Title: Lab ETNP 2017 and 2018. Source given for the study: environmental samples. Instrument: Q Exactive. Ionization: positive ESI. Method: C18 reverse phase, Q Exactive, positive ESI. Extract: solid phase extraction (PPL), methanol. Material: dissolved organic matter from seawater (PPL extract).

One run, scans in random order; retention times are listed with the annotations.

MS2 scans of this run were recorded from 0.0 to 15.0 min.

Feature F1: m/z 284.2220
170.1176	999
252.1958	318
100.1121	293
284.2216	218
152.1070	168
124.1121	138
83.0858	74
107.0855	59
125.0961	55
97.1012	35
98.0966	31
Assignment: Ion formula C16H30NO3+; adduct and structure open. Class: Fatty Acyls. Confidence 1.00. Retention time: 9.3 min.

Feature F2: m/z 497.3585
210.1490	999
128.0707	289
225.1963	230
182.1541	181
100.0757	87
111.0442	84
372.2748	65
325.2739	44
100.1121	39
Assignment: Main product ions: 210.1490 C12H20NO2+, 128.0707 C6H10NO2+. Ion formula probably C27H49N2O6+. Confidence 0.56. Retention time: 10.6 min.

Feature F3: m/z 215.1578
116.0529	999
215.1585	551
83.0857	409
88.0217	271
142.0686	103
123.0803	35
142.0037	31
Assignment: C11H23N2S+; most likely C11H22N2S as [M+H]+. No structure assigned. Confidence 0.93. Retention time: 9.3 min.

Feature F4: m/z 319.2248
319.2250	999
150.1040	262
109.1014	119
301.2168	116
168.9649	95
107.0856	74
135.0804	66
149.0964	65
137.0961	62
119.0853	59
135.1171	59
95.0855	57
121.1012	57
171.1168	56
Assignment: Ion formula C18H32NaO3+; adduct and structure open. This ion alone may not settle the call. Confidence 0.96. Retention time: 10.6 min.

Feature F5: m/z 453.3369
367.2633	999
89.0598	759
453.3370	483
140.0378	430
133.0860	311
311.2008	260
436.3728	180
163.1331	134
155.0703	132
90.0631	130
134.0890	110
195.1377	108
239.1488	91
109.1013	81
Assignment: Assigned ions: 367.2633 C25H35O2+, 311.2008 C21H27O2+. Ion formula C30H45O3+; adduct and structure open. Confidence 0.94. Retention time: 11.4 min.

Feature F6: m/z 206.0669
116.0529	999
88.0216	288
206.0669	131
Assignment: C8H16NOS2+; most likely C8H15NOS2 as [M+H]+. No structure assigned. Confidence 0.91. Retention time: 7.9 min.

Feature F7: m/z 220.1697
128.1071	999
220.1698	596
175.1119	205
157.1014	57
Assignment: Fragment formulas: 175.1119 C12H15O+, 157.1014 C12H13+, 128.1071 C7H14NO+. C14H22NO+; most likely C14H21NO as [M+H]+. No structure assigned. Confidence 0.74. Retention time: 9.0 min.

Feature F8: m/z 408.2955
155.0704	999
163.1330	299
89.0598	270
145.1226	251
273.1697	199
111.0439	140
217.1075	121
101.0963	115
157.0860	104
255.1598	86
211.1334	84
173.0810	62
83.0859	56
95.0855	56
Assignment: C20H42NO7+; most likely C20H38O7 as [M+NH4]+. No structure assigned. Confidence 0.98. Retention time: 10.4 min.
Structure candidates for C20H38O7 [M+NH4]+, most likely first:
  CCCCOCCOCCOC(=O)CCCCC(=O)OCCOCCCC (in silico) 0.20
  none of these 0.80
